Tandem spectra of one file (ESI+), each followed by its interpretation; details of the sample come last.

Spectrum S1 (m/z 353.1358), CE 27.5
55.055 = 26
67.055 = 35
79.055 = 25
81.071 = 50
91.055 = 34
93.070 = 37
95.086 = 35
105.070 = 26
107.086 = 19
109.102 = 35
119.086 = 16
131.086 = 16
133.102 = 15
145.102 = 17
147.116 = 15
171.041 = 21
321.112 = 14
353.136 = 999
Ion C19H22NaO5+, likely [M+Na]+ of C19H22O5; structure open. (p = 0.97).
Peaks:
- 55.055 C4H7+
- 67.055 C5H7+
- 79.055 C6H7+
- 81.071 C6H9+
- 91.055 C7H7+
- 93.070 C7H9+
- 95.086 C7H11+
- 105.070 C8H9+
- 107.086 C8H11+
- 109.102 C8H13+
- 119.086 C9H11+
- 131.086 C10H11+
- 133.102 C10H13+
- 145.102 C11H13+
- 147.116 C11H15+
- 171.041 C9H8NaO2+
- 353.136 C19H22NaO5+ precursor

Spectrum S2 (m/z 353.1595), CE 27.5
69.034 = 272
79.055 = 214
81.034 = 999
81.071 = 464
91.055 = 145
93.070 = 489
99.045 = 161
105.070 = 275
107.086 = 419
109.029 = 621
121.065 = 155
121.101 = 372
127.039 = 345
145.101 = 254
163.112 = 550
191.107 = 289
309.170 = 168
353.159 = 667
Ion C18H25O7+, likely [M+H]+ of C18H24O7; structure open. (p = 0.84).
Peaks:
- 69.034 C4H5O+
- 79.055 C6H7+
- 81.034 C5H5O+
- 81.071 C6H9+
- 91.055 C7H7+
- 93.070 C7H9+
- 99.045 C5H7O2+
- 105.070 C8H9+
- 107.086 C8H11+
- 109.029 C6H5O2+
- 121.065 C8H9O+
- 121.101 C9H13+
- 127.039 C6H7O3+
- 145.101 C11H13+
- 163.112 C11H15O+
- 191.107 C12H15O2+
- 309.170 C17H25O5+
- 353.159 C18H25O7+ precursor

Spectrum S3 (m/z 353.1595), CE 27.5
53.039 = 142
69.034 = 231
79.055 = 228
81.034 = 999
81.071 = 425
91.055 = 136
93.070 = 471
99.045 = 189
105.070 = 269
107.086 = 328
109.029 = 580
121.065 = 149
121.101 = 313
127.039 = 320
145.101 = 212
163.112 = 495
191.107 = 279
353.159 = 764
Ion C18H25O7+, likely [M+H]+ of C18H24O7; structure open. (p = 0.84).
Peaks:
- 53.039 C4H5+
- 69.034 C4H5O+
- 79.055 C6H7+
- 81.034 C5H5O+
- 81.071 C6H9+
- 91.055 C7H7+
- 93.070 C7H9+
- 99.045 C5H7O2+
- 105.070 C8H9+
- 107.086 C8H11+
- 109.029 C6H5O2+
- 121.065 C8H9O+
- 121.101 C9H13+
- 127.039 C6H7O3+
- 145.101 C11H13+
- 163.112 C11H15O+
- 191.107 C12H15O2+
- 353.159 C18H25O7+ precursor

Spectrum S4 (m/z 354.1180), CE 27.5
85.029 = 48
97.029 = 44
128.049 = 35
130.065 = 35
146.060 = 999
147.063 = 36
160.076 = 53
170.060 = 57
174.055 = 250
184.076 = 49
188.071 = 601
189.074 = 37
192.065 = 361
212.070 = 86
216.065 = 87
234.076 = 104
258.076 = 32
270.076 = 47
Ion C16H20NO8+, likely [M+H]+ of C16H19NO8; structure open. (p = 0.99).
Peaks:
- 85.029 C4H5O2+
- 97.029 C5H5O2+
- 146.060 C9H8NO+
- 160.076 C10H10NO+
- 170.060 C11H8NO+
- 174.055 C10H8NO2+
- 184.076 C12H10NO+
- 188.071 C11H10NO2+
- 192.065 C10H10NO3+
- 212.070 C13H10NO2+
- 216.065 C12H10NO3+
- 234.076 C12H12NO4+
- 270.076 C15H12NO4+
Candidates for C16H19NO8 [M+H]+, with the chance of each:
- O=C(O)CC1C(=O)N(C2OC(CO)C(O)C(O)C2O)c2ccccc21 (0.08)
- O=C1Nc2ccccc2C1CC(=O)C1(O)C(O)OC(CO)C(O)C1O (0.04)
- O=C(O)Cc1[nH]c2ccccc2c1OC1C(O)OC(CO)C(O)C1O (0.03)
- not listed (0.85)

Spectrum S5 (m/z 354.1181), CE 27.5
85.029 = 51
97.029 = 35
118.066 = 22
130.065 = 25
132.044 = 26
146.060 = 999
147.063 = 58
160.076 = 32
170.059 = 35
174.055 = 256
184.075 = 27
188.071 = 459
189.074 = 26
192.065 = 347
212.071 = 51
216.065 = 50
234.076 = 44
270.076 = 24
Ion C16H20NO8+, likely [M+H]+ of C16H19NO8; structure open. (p = 0.99).
Peaks:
- 85.029 C4H5O2+
- 146.060 C9H8NO+
- 174.055 C10H8NO2+
- 188.071 C11H10NO2+
- 192.065 C10H10NO3+
- 212.071 C13H10NO2+
- 216.065 C12H10NO3+
- 234.076 C12H12NO4+
Candidates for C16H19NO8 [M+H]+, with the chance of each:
- O=C(O)CC1C(=O)N(C2OC(CO)C(O)C(O)C2O)c2ccccc21 (0.08)
- O=C1Nc2ccccc2C1CC(=O)C1(O)C(O)OC(CO)C(O)C1O (0.04)
- O=C(O)Cc1[nH]c2ccccc2c1OC1C(O)OC(CO)C(O)C1O (0.03)
- not listed (0.85)

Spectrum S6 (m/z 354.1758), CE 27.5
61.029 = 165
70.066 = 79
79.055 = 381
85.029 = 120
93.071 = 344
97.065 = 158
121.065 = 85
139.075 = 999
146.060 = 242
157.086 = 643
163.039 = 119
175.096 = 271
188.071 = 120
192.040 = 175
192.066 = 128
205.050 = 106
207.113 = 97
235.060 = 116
Ion formula C14H28NO9+; adduct and structure open. (p = 0.99).
Peaks:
- 61.029 C2H5O2+
- 79.055 C6H7+
- 85.029 C4H5O2+
- 93.071 C7H9+
- 97.065 C6H9O+
- 121.065 C8H9O+
- 139.075 C8H11O2+
- 157.086 C8H13O3+
- 163.039 C9H7O3+
- 175.096 C8H15O4+
- 188.071 C11H10NO2+
- 192.066 C10H10NO3+

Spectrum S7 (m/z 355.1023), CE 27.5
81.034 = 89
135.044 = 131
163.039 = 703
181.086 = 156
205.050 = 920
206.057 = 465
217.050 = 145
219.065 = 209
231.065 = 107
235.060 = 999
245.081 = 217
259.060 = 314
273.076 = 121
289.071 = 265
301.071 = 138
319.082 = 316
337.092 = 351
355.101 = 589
Level 3: C16H18O9 | [M+H]+ | Isobiflorin or isomer | Cc1cc(=O)c2c(O)cc(O)c(C3OC(CO)C(O)C(O)C3O)c2o1.
Peaks:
- 163.039 C9H7O3+
- 205.050 C11H9O4+
- 206.057 C11H10O4+•
- 217.050 C12H9O4+
- 219.065 C12H11O4+
- 231.065 C13H11O4+
- 235.060 C12H11O5+
- 245.081 C14H13O4+
- 259.060 C14H11O5+
- 273.076 C15H13O5+
- 289.071 C15H13O6+
- 301.071 C16H13O6+
- 319.082 C16H15O7+
- 337.092 C16H17O8+
- 355.101 C16H19O9+ precursor

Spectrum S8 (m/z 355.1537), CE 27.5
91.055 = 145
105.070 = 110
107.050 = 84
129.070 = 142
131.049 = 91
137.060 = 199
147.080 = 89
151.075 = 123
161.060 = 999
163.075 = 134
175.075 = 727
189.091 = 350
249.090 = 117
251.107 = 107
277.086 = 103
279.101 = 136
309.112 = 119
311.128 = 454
Ion formula C21H23O5+; adduct and structure open. (p = 1.00).
Peaks:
- 91.055 C7H7+
- 105.070 C8H9+
- 107.050 C7H7O+
- 129.070 C10H9+
- 131.049 C9H7O+
- 137.060 C8H9O2+
- 147.080 C10H11O+
- 151.075 C9H11O2+
- 161.060 C10H9O2+
- 163.075 C10H11O2+
- 175.075 C11H11O2+
- 189.091 C12H13O2+
- 249.090 C17H13O2+
- 251.107 C17H15O2+
- 277.086 C18H13O3+
- 279.101 C18H15O3+
- 309.112 C19H17O4+
- 311.128 C19H19O4+

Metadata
Study organism: Callistemon rigidus
Mass spectrometer: Q Exactive
Title: Reference metabolome of Callistemon rigidus, several tissues, redundant spectra removed
